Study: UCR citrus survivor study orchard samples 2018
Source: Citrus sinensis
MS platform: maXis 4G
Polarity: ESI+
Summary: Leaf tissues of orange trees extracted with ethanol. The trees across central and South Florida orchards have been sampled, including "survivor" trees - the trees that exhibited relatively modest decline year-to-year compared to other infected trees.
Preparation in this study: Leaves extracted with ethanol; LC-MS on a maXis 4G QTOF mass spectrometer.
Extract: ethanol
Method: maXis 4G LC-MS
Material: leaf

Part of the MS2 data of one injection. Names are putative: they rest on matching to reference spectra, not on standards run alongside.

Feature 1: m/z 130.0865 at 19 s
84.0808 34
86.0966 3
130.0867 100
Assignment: C6H12NO2+; most likely C6H11NO2 as [M+H]+. No structure assigned.
Peak formulas, by exact mass: 84.0808 C5H10N+ | 86.0966 C5H12N+ | 130.0867 C6H12NO2+ (precursor)
Possible structures for C6H11NO2 [M+H]+ (probability): Pipecolic acid, O=C(O)C1CCCCN1: 11% | other: 89%

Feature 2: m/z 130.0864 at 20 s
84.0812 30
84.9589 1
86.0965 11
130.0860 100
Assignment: C6H12NO2+; most likely C6H11NO2 as [M+H]+. No structure assigned.
Peak formulas, by exact mass: 84.0812 C5H10N+ | 86.0965 C5H12N+ | 130.0860 C6H12NO2+ (precursor)
Possible structures for C6H11NO2 [M+H]+ (probability): Pipecolic acid, O=C(O)C1CCCCN1: 19% | N-Methyl-L-proline, CN1CCCC1C(=O)O: 5% | cycloleucine, NC1(C(=O)O)CCCC1: 3% | other: 73%

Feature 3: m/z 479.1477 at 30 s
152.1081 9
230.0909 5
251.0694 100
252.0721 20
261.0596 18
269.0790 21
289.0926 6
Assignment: The ion is C28H24NaO6+.
Peak formulas, by exact mass: 251.0694 C16H11O3+ | 269.0790 C14H14NaO4+

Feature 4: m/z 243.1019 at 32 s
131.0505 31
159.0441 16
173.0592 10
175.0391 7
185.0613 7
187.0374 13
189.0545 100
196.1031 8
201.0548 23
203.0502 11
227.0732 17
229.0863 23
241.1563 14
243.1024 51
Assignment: The ion is C15H15O3+. Likely class: Coumarins and derivatives.
Peak formulas, by exact mass: 159.0441 C10H7O2+ | 173.0592 C11H9O2+ | 175.0391 C10H7O3+ | 189.0545 C11H9O3+ | 201.0548 C12H9O3+ | 229.0863 C14H13O3+ | 243.1024 C15H15O3+ (precursor)
Possible structures (probability): Auraptenol, C=C(C)C(O)Cc1c(OC)ccc2ccc(=O)oc12 as [M+H-H2O]+: 22% | Meranzin, COc1ccc2ccc(=O)oc2c1CC(O)C(C)(C)O as [M+H-2H2O]+: 5% | other: 73%

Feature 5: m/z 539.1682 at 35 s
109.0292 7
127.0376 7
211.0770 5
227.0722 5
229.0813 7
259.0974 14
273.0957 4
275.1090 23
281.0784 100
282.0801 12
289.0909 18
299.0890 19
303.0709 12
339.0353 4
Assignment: The ion is C30H28NaO8+.
Peak formulas, by exact mass: 109.0292 C6H5O2+ | 127.0376 C4H8NaO3+ | 259.0974 C15H15O4+ | 273.0957 C10H18NaO7+ | 281.0784 C15H14NaO4+ | 299.0890 C15H16NaO5+

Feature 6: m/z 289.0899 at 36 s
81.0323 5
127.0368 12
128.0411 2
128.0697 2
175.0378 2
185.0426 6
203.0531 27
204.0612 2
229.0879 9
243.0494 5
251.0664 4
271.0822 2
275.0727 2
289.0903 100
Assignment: C10H18NaO8+; most likely C10H18O8 as [M+Na]+. No structure assigned.
Peak formulas, by exact mass: 127.0368 C4H8NaO3+ | 185.0426 C6H10NaO5+ | 203.0531 C6H12NaO6+ | 289.0903 C10H18NaO8+ (precursor)
Possible structures for C10H18O8 [M+Na]+ (probability): CC(C)(OC1OC(CO)C(O)C(O)C1O)C(=O)O: 50% | other: 50%

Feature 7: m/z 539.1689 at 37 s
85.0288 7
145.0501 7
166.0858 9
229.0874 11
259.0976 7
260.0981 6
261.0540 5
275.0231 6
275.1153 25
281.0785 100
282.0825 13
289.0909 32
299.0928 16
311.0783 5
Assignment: The ion is C30H28NaO8+.
Peak formulas, by exact mass: 85.0288 C4H5O2+ | 145.0501 C6H9O4+ | 259.0976 C15H15O4+ | 261.0540 C17H9O3+ | 281.0785 C15H14NaO4+ | 289.0909 C12H17O8+ | 299.0928 C17H15O5+

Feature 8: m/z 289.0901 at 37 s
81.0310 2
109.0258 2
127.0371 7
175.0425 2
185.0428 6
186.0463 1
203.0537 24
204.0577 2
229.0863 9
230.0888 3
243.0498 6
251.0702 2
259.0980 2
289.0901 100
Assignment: C10H18NaO8+; most likely C10H18O8 as [M+Na]+. No structure assigned.
Peak formulas, by exact mass: 81.0310 C3H6NaO+ | 109.0258 C4H6NaO2+ | 127.0371 C4H8NaO3+ | 185.0428 C6H10NaO5+ | 203.0537 C6H12NaO6+ | 289.0901 C10H18NaO8+ (precursor)
Possible structures for C10H18O8 [M+Na]+ (probability): CC(C)(OC1OC(CO)C(O)C(O)C1O)C(=O)O: 50% | other: 50%

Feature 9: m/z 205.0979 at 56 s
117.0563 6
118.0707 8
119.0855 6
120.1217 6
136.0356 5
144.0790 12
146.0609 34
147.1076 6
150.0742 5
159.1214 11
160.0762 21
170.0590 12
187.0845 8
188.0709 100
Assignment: C11H13N2O2+; most likely C11H12N2O2 as [M+H]+. No structure assigned.
Peak formulas, by exact mass: 119.0855 C9H11+ | 146.0609 C9H8NO+ | 160.0762 C10H10NO+ | 188.0709 C11H10NO2+
Possible structures for C11H12N2O2 [M+H]+ (probability): 2-(1H-indol-3-ylmethylamino)acetic acid, O=C(O)CNCc1c[nH]c2ccccc12: 43% | other: 57%

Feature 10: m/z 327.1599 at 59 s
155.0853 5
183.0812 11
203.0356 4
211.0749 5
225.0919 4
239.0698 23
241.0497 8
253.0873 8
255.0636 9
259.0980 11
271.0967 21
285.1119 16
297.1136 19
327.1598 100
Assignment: C20H23O4+; most likely C20H22O4 as [M+H]+. No structure assigned.
Peak formulas, by exact mass: 155.0853 C12H11+ | 183.0812 C13H11O+ | 211.0749 C14H11O2+ | 225.0919 C15H13O2+ | 239.0698 C15H11O3+ | 241.0497 C14H9O4+ | 271.0967 C16H15O4+ | 285.1119 C17H17O4+ | 297.1136 C18H17O4+ | 327.1598 C20H23O4+ (precursor)
Possible structures for C20H22O4 [M+H]+ (probability): Dentatin, C=CC(C)(C)c1c2c(c(OC)c3ccc(=O)oc13)C=CC(C)(C)O2: 29% | C=CC(C)(C)c1c(OC)c2c(c3ccc(=O)oc13)OC(C)(C)C=C2: 17% | other: 54%

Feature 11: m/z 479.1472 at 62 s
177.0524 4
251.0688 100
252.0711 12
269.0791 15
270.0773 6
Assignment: The ion is C28H24NaO6+.
Peak formulas, by exact mass: 177.0524 C8H10NaO3+ | 251.0688 C14H12NaO3+ | 269.0791 C14H14NaO4+

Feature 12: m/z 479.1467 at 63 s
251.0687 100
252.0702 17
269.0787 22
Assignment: The ion is C28H24NaO6+.
Peak formulas, by exact mass: 251.0687 C14H12NaO3+ | 269.0787 C14H14NaO4+

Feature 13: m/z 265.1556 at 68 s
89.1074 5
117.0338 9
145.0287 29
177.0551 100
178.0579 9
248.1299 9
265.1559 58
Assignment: Best structure, with high confidence: Feruloylputrescine, COc1cc(C=CC(=O)NCCCCN)ccc1O (C14H20N2O3, [M+H]+). Likely class: Cinnamic acids and derivatives.
Peak formulas, by exact mass: 89.1074 C4H13N2+ (*NCCCCN) | 117.0338 C8H5O+ | 145.0287 C9H5O2+ | 177.0551 C10H9O3+ feruloyl acylium | 265.1559 C14H21N2O3+ (precursor)
Possible structures for C14H20N2O3 [M+H]+ (probability): Feruloylputrescine, COc1cc(C=CC(=O)NCCCCN)ccc1O: 96% | other: 4%

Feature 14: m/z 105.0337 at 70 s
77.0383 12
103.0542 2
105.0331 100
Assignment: The ion is C7H5O+.
Peak formulas, by exact mass: 77.0383 C6H5+ | 105.0331 C7H5O+ (precursor)

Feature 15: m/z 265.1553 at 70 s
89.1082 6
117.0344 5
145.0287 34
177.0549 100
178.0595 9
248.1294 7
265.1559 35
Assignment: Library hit: Feruloylputrescine; C14H20N2O3; [M+H]+; COc1cc(C=CC(=O)NCCCCN)ccc1O.
Peak formulas, by exact mass: 89.1082 C4H13N2+ (*NCCCCN) | 117.0344 C8H5O+ | 145.0287 C9H5O2+ | 177.0549 C10H9O3+ feruloyl acylium | 265.1559 C14H21N2O3+ (precursor)

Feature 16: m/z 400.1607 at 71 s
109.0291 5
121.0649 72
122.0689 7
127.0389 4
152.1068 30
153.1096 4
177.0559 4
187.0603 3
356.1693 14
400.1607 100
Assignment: C18H26NO9+; most likely C18H25NO9 as [M+H]+. No structure assigned.
Peak formulas, by exact mass: 109.0291 C6H5O2+ | 121.0649 C8H9O+ | 127.0389 C6H7O3+ | 152.1068 C9H14NO+ | 187.0603 C8H11O5+ | 356.1693 C17H26NO7+ | 400.1607 C18H26NO9+ (precursor)
Possible structures for C18H25NO9 [M+H]+ (probability): CNCCc1ccc(OC2OC(COC(=O)CC(=O)O)C(O)C(O)C2O)cc1 (in silico): 22% | other: 78%

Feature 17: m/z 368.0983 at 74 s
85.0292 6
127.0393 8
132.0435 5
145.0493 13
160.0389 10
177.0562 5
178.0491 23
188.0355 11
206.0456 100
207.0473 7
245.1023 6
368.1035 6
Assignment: C16H18NO9+; most likely C16H17NO9 as [M+H]+. No structure assigned.
Peak formulas, by exact mass: 85.0292 C4H5O2+ | 127.0393 C6H7O3+ | 145.0493 C6H9O4+ | 160.0389 C9H6NO2+ | 178.0491 C9H8NO3+ | 206.0456 C10H8NO4+
Possible structures for C16H17NO9 [M+H]+ (probability): Xanthurenate-8-O-glucoside, O=C(O)c1cc(O)c2cccc(OC3OC(CO)C(O)C(O)C3O)c2n1: 16% | other: 84%

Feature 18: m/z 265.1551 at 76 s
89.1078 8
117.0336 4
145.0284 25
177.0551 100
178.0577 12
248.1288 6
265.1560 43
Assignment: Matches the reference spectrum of Feruloylputrescine. Formula C14H20N2O3, ion [M+H]+, structure COc1cc(C=CC(=O)NCCCCN)ccc1O.
Peak formulas, by exact mass: 89.1078 C4H13N2+ (*NCCCCN) | 117.0336 C8H5O+ | 145.0284 C9H5O2+ | 177.0551 C10H9O3+ feruloyl acylium | 248.1288 C14H18NO3+ | 265.1560 C14H21N2O3+ (precursor)

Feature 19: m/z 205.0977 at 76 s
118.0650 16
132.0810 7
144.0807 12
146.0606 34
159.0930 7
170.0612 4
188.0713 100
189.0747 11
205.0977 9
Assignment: [M+H]+, C11H12N2O2, NC(Cc1c[nH]c2ccccc12)C(=O)O, Tryptophan [level 2] Could also be O=C(O)CNCc1c[nH]c2ccccc12.
Peak formulas, by exact mass: 118.0650 C8H8N+ | 132.0810 C9H10N+ | 144.0807 C10H10N+ | 146.0606 C9H8NO+ | 188.0713 C11H10NO2+ | 205.0977 C11H13N2O2+ (precursor)

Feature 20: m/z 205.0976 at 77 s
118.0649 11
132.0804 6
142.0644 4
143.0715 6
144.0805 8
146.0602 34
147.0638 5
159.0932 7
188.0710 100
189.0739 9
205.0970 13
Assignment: Neutral formula C11H12N2O2 ([M+H]+); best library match Tryptophan, SMILES c1(CC(N)C(=O)O)c[nH]c2ccccc12. The spectrum does not separate it from O=C(O)CNCc1c[nH]c2ccccc12.
Peak formulas, by exact mass: 118.0649 C8H8N+ | 132.0804 C9H10N+ | 142.0644 C10H8N+ | 144.0805 C10H10N+ | 146.0602 C9H8NO+ | 188.0710 C11H10NO2+ | 205.0970 C11H13N2O2+ (precursor)

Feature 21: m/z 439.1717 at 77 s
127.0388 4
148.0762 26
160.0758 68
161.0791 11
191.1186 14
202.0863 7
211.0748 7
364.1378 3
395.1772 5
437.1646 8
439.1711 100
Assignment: C20H27N2O9+; most likely C20H26N2O9 as [M+H]+. No structure assigned.
Peak formulas, by exact mass: 127.0388 C6H7O3+ | 148.0762 C9H10NO+ | 160.0758 C10H10NO+ | 191.1186 C11H15N2O+ | 202.0863 C12H12NO2+ | 211.0748 C14H11O2+ | 364.1378 C18H22NO7+
Possible structures for C20H26N2O9 [M+H]+ (probability): CNCCc1c[nH]c2ccc(OC3OC(COC(=O)CC(=O)O)C(O)C(O)C3O)cc12 (in silico): 18% | other: 82%

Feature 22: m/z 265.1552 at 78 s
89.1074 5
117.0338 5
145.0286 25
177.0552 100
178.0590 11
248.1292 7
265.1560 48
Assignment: [M+H]+, C14H20N2O3, COc1cc(C=CC(=O)NCCCCN)ccc1O, Feruloylputrescine [level 2].
Peak formulas, by exact mass: 89.1074 C4H13N2+ (*NCCCCN) | 117.0338 C8H5O+ | 145.0286 C9H5O2+ | 177.0552 C10H9O3+ feruloyl acylium | 248.1292 C14H18NO3+ | 265.1560 C14H21N2O3+ (precursor)

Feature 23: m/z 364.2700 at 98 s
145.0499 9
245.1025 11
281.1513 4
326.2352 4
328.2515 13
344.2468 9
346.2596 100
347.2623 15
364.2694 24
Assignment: C18H38NO6+; most likely C18H37NO6 as [M+H]+. No structure assigned.
Peak formulas, by exact mass: 145.0499 C6H9O4+ | 346.2596 C18H36NO5+ | 364.2694 C18H38NO6+ (precursor)
Possible structures for C18H37NO6 [M+H]+ (probability): OCCCC(O)CCCCCCCCC(O)C1NC(CO)C(O)C1O: 11% | OCCCC(O)C(O)CCCCCCCCC1NC(CO)C(O)C1O: 4% | OCCCCC(O)CCCCCCCC(O)C1NC(CO)C(O)C1O (in silico): 4% | other: 81%

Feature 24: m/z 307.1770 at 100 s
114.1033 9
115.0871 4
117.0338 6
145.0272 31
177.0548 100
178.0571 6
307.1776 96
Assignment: C15H22N4O3, [M+H]+: Feruloyl agmatine or an isomer (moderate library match). COc1cc(C=CC(=O)NCCCCN=C(N)N)ccc1O.
Peak formulas, by exact mass: 114.1033 C5H12N3+ | 115.0871 C5H11N2O+ | 117.0338 C8H5O+ | 177.0548 C10H9O3+ | 307.1776 C15H23N4O3+ (precursor)

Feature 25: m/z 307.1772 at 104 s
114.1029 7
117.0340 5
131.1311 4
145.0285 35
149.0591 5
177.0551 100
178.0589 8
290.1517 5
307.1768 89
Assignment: Level 2: Feruloyl agmatine | C15H22N4O3 | [M+H]+ | Oc1ccc(C=CC(=O)NCCCCN=C(N)N)cc1OC.
Peak formulas, by exact mass: 114.1029 C5H12N3+ (*CCCCN=C(N)N) | 117.0340 C8H5O+ | 145.0285 C9H5O2+ | 149.0591 C9H9O2+ (*C=Cc1ccc(O)c(OC)c1) | 177.0551 C10H9O3+ feruloyl acylium | 307.1768 C15H23N4O3+ (precursor)

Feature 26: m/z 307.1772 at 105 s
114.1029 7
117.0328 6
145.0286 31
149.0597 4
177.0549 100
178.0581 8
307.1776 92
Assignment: Level 2: Feruloyl agmatine | C15H22N4O3 | [M+H]+ | COc1cc(C=CC(=O)NCCCCN=C(N)N)ccc1O.
Peak formulas, by exact mass: 114.1029 C5H12N3+ (*CCCCN=C(N)N) | 117.0328 C8H5O+ | 145.0286 C9H5O2+ | 149.0597 C9H9O2+ (*C=Cc1ccc(O)c(OC)c1) | 177.0549 C10H9O3+ feruloyl acylium | 307.1776 C15H23N4O3+ (precursor)

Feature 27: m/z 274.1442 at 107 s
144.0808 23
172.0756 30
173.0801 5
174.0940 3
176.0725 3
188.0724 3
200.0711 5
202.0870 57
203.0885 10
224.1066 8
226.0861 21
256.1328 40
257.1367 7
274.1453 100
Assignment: C16H20NO3+; most likely C16H19NO3 as [M+H]+. No structure assigned. Likely class: Quinolines and derivatives.
Peak formulas, by exact mass: 144.0808 C10H10N+ | 172.0756 C11H10NO+ | 200.0711 C12H10NO2+ | 202.0870 C12H12NO2+ | 224.1066 C15H14NO+ | 226.0861 C14H12NO2+ | 256.1328 C16H18NO2+ | 274.1453 C16H20NO3+ (precursor)
Possible structures (probability): COc1c(CC2OC2(C)C)c(=O)n(C)c2ccccc12 as [M+H]+: 14% | Edulinine, COc1c(CC(O)C(C)(C)O)c(=O)n(C)c2ccccc12 as [M+H-H2O]+: 11% | Orijanone, COc1c(CC(=O)C(C)C)c(=O)n(C)c2ccccc12 as [M+H]+: 11% | COc1c2c(nc3c(C)cccc13)OC(C(C)(C)O)C2 as [M+H]+ (in silico): 6% | other: 58%

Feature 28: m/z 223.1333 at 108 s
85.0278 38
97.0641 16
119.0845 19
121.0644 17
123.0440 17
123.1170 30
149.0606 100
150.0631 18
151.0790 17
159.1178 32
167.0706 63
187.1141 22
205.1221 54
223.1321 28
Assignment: The ion is C13H19O3+.
Peak formulas, by exact mass: 85.0278 C4H5O2+ | 97.0641 C6H9O+ | 121.0644 C8H9O+ | 123.0440 C7H7O2+ | 123.1170 C9H15+ | 149.0606 C9H9O2+ | 159.1178 C12H15+ | 167.0706 C9H11O3+ | 205.1221 C13H17O2+ | 223.1321 C13H19O3+ (precursor)

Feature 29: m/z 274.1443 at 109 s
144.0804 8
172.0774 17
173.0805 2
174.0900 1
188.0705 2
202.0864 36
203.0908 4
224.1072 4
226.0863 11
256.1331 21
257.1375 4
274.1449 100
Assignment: C16H20NO3+; most likely C16H19NO3 as [M+H]+. No structure assigned.
Peak formulas, by exact mass: 144.0804 C10H10N+ | 188.0705 C11H10NO2+ | 202.0864 C12H12NO2+ | 224.1072 C15H14NO+ | 226.0863 C14H12NO2+ | 256.1331 C16H18NO2+ | 274.1449 C16H20NO3+ (precursor)
Possible structures (probability): COc1c(CC2OC2(C)C)c(=O)n(C)c2ccccc12 as [M+H]+: 14% | Edulinine, COc1c(CC(O)C(C)(C)O)c(=O)n(C)c2ccccc12 as [M+H-H2O]+: 11% | Orijanone, COc1c(CC(=O)C(C)C)c(=O)n(C)c2ccccc12 as [M+H]+: 11% | COc1c2c(nc3c(C)cccc13)OC(C(C)(C)O)C2 as [M+H]+ (in silico): 6% | other: 58%

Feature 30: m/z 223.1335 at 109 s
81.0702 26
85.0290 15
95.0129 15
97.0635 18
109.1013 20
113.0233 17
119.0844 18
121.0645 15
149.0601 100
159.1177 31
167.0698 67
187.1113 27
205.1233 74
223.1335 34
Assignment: The ion is C13H19O3+.
Peak formulas, by exact mass: 81.0702 C6H9+ | 85.0290 C4H5O2+ | 95.0129 C5H3O2+ | 109.1013 C8H13+ | 113.0233 C5H5O3+ | 121.0645 C8H9O+ | 149.0601 C9H9O2+ | 159.1177 C12H15+ | 167.0698 C9H11O3+ | 187.1113 C13H15O+ | 205.1233 C13H17O2+ | 223.1335 C13H19O3+ (precursor)

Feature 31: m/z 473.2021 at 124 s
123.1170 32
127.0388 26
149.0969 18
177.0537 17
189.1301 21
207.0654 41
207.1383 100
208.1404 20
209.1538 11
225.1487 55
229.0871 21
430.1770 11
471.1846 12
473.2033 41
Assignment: C22H33O11+; most likely C22H32O11 as [M+H]+. No structure assigned.
Peak formulas, by exact mass: 123.1170 C9H15+ | 127.0388 C6H7O3+ | 149.0969 C10H13O+ | 207.0654 C11H11O4+ | 207.1383 C13H19O2+ | 209.1538 C13H21O2+ | 225.1487 C13H21O3+ | 473.2033 C22H33O11+ (precursor)

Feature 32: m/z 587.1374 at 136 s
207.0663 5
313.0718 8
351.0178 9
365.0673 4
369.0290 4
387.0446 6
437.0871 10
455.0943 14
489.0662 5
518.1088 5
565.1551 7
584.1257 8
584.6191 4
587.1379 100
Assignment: The ion is C26H28NaO14+.
Peak formulas, by exact mass: 313.0718 C17H13O6+ | 351.0178 C9H12NaO13+ | 365.0673 C20H13O7+ | 437.0871 C23H17O9+ | 455.0943 C21H20NaO10+ | 587.1379 C26H28NaO14+ (precursor)

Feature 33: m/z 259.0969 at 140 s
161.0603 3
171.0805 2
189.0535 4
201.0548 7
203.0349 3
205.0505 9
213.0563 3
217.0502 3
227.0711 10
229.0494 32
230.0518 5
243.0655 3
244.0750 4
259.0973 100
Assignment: The ion is C15H15O4+.
Peak formulas, by exact mass: 161.0603 C10H9O2+ | 171.0805 C12H11O+ | 201.0548 C12H9O3+ | 203.0349 C11H7O4+ | 205.0505 C11H9O4+ | 217.0502 C12H9O4+ | 227.0711 C14H11O3+ | 229.0494 C13H9O4+ | 243.0655 C14H11O4+ | 259.0973 C15H15O4+ (precursor)
